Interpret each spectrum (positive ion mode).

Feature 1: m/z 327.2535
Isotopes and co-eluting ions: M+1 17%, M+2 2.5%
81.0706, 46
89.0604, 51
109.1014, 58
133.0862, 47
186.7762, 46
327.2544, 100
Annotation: The ion is C19H35O4+. Confidence 0.95. Retention 21.3 min. Energy setting: 25.
Chance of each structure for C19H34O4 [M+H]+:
  Avocadyne Acetate, C#CCCCCCCCCCCCC(O)CC(O)COC(C)=O, p=0.28
  Avocadyne 2-acetate, C#CCCCCCCCCCCCC(O)CC(CO)OC(C)=O, p=0.05
  1,2-dihydroxyheptadec-16-yn-4-yl acetate, C#CCCCCCCCCCCCC(CC(O)CO)OC(C)=O, p=0.03
  none of these, p=0.64
Assigned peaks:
  327.2544 = precursor
  109.1014 = C8H13+
  81.0706 = C6H9+

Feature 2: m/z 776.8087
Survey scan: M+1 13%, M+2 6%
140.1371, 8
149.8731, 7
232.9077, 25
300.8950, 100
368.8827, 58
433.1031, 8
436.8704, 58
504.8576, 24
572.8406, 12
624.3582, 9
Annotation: No annotation. Retention 20.7 min. Energy setting: 25.

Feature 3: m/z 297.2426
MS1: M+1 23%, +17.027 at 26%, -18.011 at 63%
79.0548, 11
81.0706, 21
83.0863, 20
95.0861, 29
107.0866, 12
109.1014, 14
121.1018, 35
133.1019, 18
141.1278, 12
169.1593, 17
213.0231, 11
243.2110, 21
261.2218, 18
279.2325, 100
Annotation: The ion is C18H33O3+. Confidence 1.00. Retention 23.0 min. Energy setting: 25.
Assigned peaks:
  279.2325 = C18H31O2+ (H2O lost)
  261.2218 = C18H29O+ (2 H2O lost)
  243.2110 = C18H27+ (3 H2O lost)
  169.1593 = C11H21O+
  141.1278 = C9H17O+
  133.1019 = C10H13+
  121.1018 = C9H13+
  109.1014 = C8H13+
  107.0866 = C8H11+
  95.0861 = C7H11+
  83.0863 = C6H11+
  81.0706 = C6H9+
  79.0548 = C6H7+

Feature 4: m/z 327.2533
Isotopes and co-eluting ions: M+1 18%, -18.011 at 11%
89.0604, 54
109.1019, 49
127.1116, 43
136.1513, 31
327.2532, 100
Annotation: The ion is C19H35O4+. Confidence 1.00. Retention 22.0 min. Energy setting: 25.
Assigned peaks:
  327.2532 = precursor
  127.1116 = C8H15O+
  109.1019 = C8H13+

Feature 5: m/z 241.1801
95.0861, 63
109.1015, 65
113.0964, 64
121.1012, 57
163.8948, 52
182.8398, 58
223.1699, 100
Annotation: The ion is C14H25O3+. Confidence 0.96. Retention 21.6 min. Energy setting: 25.
Assigned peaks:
  223.1699 = C14H23O2+ (H2O lost)
  121.1012 = C9H13+
  113.0964 = C7H13O+
  109.1015 = C8H13+
  95.0861 = C7H11+

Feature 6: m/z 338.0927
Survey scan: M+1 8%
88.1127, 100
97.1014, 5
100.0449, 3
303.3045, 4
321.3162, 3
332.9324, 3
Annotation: No confident match or formula. Retention 20.5 min. Energy setting: 25.

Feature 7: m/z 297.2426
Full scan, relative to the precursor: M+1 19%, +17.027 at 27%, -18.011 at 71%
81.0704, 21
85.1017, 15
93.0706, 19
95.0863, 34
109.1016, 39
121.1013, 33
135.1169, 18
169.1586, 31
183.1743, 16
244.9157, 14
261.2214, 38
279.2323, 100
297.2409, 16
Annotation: The ion is C18H33O3+. Confidence 1.00. Retention 23.1 min. Energy setting: 25.
Assigned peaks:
  297.2409 = precursor
  279.2323 = C18H31O2+ (H2O lost)
  169.1586 = C11H21O+
  135.1169 = C10H15+
  121.1013 = C9H13+
  109.1016 = C8H13+
  95.0863 = C7H11+
  93.0706 = C7H9+
  85.1017 = C6H13+
  81.0704 = C6H9+

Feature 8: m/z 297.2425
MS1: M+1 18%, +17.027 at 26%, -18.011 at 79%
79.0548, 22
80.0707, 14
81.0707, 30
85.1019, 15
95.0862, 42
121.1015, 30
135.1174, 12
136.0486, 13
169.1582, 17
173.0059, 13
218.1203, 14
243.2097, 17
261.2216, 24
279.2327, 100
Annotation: The ion is C18H33O3+. Confidence 1.00. Retention 22.5 min. Energy setting: 25.
Assigned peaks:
  279.2327 = C18H31O2+ (H2O lost)
  135.1174 = C10H15+
  121.1015 = C9H13+
  95.0862 = C7H11+
  85.1019 = C6H13+
  81.0707 = C6H9+
  79.0548 = C6H7+

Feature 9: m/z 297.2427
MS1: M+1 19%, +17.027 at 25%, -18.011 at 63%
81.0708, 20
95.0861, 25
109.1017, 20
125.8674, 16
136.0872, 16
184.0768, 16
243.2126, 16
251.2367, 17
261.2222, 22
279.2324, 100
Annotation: The ion is C18H33O3+. Confidence 1.00. Retention 21.8 min. Energy setting: 25.
Assigned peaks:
  279.2324 = C18H31O2+ (H2O lost)
  261.2222 = C18H29O+ (2 H2O lost)
  243.2126 = C18H27+ (3 H2O lost)
  109.1017 = C8H13+
  95.0861 = C7H11+
  81.0708 = C6H9+

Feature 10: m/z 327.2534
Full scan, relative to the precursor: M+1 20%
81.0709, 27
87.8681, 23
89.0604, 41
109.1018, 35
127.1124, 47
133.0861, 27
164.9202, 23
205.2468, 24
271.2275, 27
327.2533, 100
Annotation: The ion is C19H35O4+. Confidence 1.00. Retention 20.8 min. Energy setting: 25.
Assigned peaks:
  327.2533 = precursor
  271.2275 = C16H31O3+ (C3H4O lost)
  127.1124 = C8H15O+
  109.1018 = C8H13+
  81.0709 = C6H9+

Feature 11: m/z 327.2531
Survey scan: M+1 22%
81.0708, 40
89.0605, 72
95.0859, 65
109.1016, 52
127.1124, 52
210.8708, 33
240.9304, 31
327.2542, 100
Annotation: The ion is C19H35O4+. Confidence 1.00. Retention 22.4 min. Energy setting: 25.
Assigned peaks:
  327.2542 = precursor
  127.1124 = C8H15O+
  109.1016 = C8H13+
  95.0859 = C7H11+
  81.0708 = C6H9+

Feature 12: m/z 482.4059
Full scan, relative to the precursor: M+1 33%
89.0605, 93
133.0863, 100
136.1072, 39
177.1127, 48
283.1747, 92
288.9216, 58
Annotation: C25H56NO7+; most likely C25H52O7 as [M+NH4]+. No structure assigned. Class: Organooxygen compounds. Confidence 0.91. Retention 22.2 min. Energy setting: 25.
Chance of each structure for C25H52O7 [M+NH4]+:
  CCCCCCCCCCCCCOCCOCCOCCOCCOCCOCCO, p=0.28
  CCCCCCCCCCCC(C)OCCOCCOCCOCCOCCOCCO (in silico), p=0.06
  none of these, p=0.66

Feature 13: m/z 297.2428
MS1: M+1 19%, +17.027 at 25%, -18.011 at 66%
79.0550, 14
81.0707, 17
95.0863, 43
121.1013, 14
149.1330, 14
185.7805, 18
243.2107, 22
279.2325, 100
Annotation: The ion is C18H33O3+. Confidence 1.00. Retention 21.1 min. Energy setting: 25.
Assigned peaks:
  279.2325 = C18H31O2+ (H2O lost)
  149.1330 = C11H17+
  121.1013 = C9H13+
  95.0863 = C7H11+
  81.0707 = C6H9+
  79.0550 = C6H7+

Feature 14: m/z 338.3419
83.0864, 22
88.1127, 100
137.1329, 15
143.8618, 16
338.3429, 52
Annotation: The ion is C22H44NO+. Confidence 0.98. Retention 23.1 min. Energy setting: 25.
Chance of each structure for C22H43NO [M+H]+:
  N-pentylheptadec-9-enamide, CCCCCCCC=CCCCCCCCC(=O)NCCCCC, p=0.40
  none of these, p=0.60
Assigned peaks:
  338.3429 = precursor
  137.1329 = C10H17+
  88.1127 = C5H14N+
  83.0864 = C6H11+

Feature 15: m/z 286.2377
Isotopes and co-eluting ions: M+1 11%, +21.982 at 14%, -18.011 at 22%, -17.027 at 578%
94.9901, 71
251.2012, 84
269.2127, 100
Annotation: The ion is C16H32NO3+. Confidence 0.94. Retention 23.0 min. Energy setting: 25.
Assigned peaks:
  269.2127 = C16H29O3+ (NH3 lost)
  251.2012 = C16H27O2+ (H2O + NH3 lost)

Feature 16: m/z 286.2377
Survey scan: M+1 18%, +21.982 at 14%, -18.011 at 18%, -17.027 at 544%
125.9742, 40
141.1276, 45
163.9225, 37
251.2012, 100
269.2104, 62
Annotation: The ion is C16H32NO3+. Confidence 0.93. Retention 22.7 min. Energy setting: 25.
Assigned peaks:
  251.2012 = C16H27O2+ (H2O + NH3 lost)
  141.1276 = C9H17O+

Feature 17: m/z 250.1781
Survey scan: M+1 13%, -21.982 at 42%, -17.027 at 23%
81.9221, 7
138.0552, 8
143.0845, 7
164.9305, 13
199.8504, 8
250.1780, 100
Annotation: No annotation. Retention 21.1 min. Energy setting: 25.

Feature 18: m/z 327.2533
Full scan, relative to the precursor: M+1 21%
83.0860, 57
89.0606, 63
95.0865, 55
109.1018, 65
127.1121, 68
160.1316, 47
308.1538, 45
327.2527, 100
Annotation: The ion is C19H35O4+. Confidence 1.00. Retention 21.9 min. Energy setting: 25.
Assigned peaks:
  327.2527 = precursor
  127.1121 = C8H15O+
  109.1018 = C8H13+
  95.0865 = C7H11+
  83.0860 = C6H11+

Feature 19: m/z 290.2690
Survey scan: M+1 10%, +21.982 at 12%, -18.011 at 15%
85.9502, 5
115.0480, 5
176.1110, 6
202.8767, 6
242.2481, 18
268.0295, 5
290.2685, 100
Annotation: No annotation. Retention 22.7 min. Energy setting: 25.

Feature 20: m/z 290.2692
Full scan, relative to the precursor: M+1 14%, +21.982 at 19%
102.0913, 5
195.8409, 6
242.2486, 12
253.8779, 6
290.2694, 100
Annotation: The ion is C16H36NO3+. Confidence 0.92. Retention 22.0 min. Energy setting: 25.
Chance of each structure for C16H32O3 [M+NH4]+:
  16-hydroxypalmitic acid, O=C(O)CCCCCCCCCCCCCCCO, p=0.10
  none of these, p=0.90
Assigned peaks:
  290.2694 = precursor
  242.2486 = C15H32NO+ (CH4O2 lost)
  102.0913 = C5H12NO+

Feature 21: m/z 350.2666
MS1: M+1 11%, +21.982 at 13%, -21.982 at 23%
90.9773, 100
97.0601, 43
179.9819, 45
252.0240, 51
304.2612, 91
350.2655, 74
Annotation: Not annotated. Retention 22.5 min. Energy setting: 25.

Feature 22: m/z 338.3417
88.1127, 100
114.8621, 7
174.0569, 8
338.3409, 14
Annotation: The ion is C22H44NO+. Confidence 0.93. Retention 22.5 min. Energy setting: 25.
Chance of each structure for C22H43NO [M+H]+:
  N-pentylheptadec-9-enamide, CCCCCCCC=CCCCCCCCC(=O)NCCCCC, p=0.35
  none of these, p=0.65
Assigned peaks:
  338.3409 = precursor
  88.1127 = C5H14N+

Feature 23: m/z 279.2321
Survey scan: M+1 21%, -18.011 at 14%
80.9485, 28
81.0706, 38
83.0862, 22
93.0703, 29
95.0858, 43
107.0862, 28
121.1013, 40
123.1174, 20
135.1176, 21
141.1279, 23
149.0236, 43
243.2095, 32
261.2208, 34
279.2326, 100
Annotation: The ion is C18H31O2+. Confidence 1.00. Retention 20.7 min. Energy setting: 25.
Assigned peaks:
  279.2326 = precursor
  141.1279 = C9H17O+
  135.1176 = C10H15+
  123.1174 = C9H15+
  121.1013 = C9H13+
  107.0862 = C8H11+
  95.0858 = C7H11+
  93.0703 = C7H9+
  83.0862 = C6H11+
  81.0706 = C6H9+

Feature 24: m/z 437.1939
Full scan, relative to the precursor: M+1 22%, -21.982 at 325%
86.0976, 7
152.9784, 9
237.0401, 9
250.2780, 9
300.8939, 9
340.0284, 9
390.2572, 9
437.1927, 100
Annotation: No annotation. Retention 23.2 min. Energy setting: 25.

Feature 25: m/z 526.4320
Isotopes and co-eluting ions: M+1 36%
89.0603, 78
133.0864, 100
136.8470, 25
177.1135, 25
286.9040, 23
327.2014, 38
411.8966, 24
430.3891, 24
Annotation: C27H60NO8+; most likely C27H56O8 as [M+NH4]+. No structure assigned. Class: Organooxygen compounds. Confidence 0.94. Retention 22.1 min. Energy setting: 25.
Chance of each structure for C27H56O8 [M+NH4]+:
  CCCCCCCCCCCCCOCCOCCOCCOCCOCCOCCOCCO, p=0.19
  CCCCCCCCCCCC(C)OCCOCCOCCOCCOCCOCCOCCO (in silico), p=0.10
  none of these, p=0.71

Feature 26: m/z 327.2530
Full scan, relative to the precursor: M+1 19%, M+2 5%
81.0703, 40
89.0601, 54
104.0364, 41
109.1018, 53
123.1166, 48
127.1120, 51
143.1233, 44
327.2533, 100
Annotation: The ion is C19H35O4+. Confidence 1.00. Retention 23.1 min. Energy setting: 25.
Assigned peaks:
  327.2533 = precursor
  127.1120 = C8H15O+
  123.1166 = C9H15+
  109.1018 = C8H13+
  81.0703 = C6H9+

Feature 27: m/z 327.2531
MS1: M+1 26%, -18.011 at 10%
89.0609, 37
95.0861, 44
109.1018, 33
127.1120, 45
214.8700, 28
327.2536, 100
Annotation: The ion is C19H35O4+. Confidence 0.92. Retention 22.3 min. Energy setting: 25.
Assigned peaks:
  327.2536 = precursor
  127.1120 = C8H15O+
  109.1018 = C8H13+
  95.0861 = C7H11+

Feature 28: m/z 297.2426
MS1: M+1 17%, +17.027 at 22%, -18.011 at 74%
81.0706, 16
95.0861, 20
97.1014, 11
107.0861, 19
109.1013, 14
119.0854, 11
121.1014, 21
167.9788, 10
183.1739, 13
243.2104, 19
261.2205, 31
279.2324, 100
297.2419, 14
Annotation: The ion is C18H33O3+. Confidence 1.00. Retention 21.9 min. Energy setting: 25.
Assigned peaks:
  297.2419 = precursor
  279.2324 = C18H31O2+ (H2O lost)
  121.1014 = C9H13+
  119.0854 = C9H11+
  109.1013 = C8H13+
  107.0861 = C8H11+
  97.1014 = C7H13+
  95.0861 = C7H11+
  81.0706 = C6H9+

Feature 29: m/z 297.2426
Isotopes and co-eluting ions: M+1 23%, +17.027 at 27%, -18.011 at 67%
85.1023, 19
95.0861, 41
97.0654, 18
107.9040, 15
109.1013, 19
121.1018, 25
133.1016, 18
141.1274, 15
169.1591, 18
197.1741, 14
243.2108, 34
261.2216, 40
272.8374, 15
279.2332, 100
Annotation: The ion is C18H33O3+. Confidence 0.99. Retention 22.7 min. Energy setting: 25.
Assigned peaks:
  279.2332 = C18H31O2+ (H2O lost)
  261.2216 = C18H29O+ (2 H2O lost)
  169.1591 = C11H21O+
  141.1274 = C9H17O+
  133.1016 = C10H13+
  121.1018 = C9H13+
  109.1013 = C8H13+
  97.0654 = C6H9O+
  95.0861 = C7H11+
  85.1023 = C6H13+

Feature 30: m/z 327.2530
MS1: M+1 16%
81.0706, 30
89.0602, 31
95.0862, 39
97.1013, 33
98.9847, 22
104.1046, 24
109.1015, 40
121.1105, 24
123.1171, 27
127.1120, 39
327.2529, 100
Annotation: The ion is C19H35O4+. Confidence 1.00. Retention 23.0 min. Energy setting: 25.
Assigned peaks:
  327.2529 = precursor
  127.1120 = C8H15O+
  123.1171 = C9H15+
  109.1015 = C8H13+
  97.1013 = C7H13+
  95.0862 = C7H11+
  81.0706 = C6H9+

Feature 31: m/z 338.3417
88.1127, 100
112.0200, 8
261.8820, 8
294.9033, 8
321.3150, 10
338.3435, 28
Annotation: The ion is C22H44NO+. Confidence 0.93. Retention 23.0 min. Energy setting: 25.
Chance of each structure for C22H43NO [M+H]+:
  N-pentylheptadec-9-enamide, CCCCCCCC=CCCCCCCCC(=O)NCCCCC, p=0.24
  none of these, p=0.76
Assigned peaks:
  338.3435 = precursor
  88.1127 = C5H14N+

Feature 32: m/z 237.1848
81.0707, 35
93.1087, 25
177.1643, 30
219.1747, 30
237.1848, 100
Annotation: The ion is C15H25O2+. Confidence 1.00. Retention 22.9 min. Energy setting: 25.
Chance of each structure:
  Cyperolone, C=C(C)C1CCC2(C)CCC(O)C2(C(C)=O)C1 as [M+H]+, p=0.06
  CC(=O)C1C(O)CC2(C)CCC(C(C)C)C(O)C12 as [M+H-H2O]+, p=0.05
  CC1(C)CCCC2(C)C(CC(=O)O)CC=CC12 as [M+H]+, p=0.04
  none of these, p=0.85
Assigned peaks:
  237.1848 = precursor
  219.1747 = C15H23O+ (H2O lost)
  177.1643 = C13H21+ (C2H4O2 lost)
  81.0707 = C6H9+

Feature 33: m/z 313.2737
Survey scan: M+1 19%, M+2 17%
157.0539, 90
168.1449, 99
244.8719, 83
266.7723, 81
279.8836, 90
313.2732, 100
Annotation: No annotation. Retention 22.9 min. Energy setting: 25.

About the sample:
Organism or sample type: Homo sapiens
MS platform: Thermo Q Exactive Orbitrap
Sample: blank injection
Sample metadata: method: positive ion mode; material: renal cancer cells; medium: DMEM with 10% fetal bovine serum; genotype: control shRNA (shNC); strain: RCC4; extract: methanol-chloroform lipid extraction
Data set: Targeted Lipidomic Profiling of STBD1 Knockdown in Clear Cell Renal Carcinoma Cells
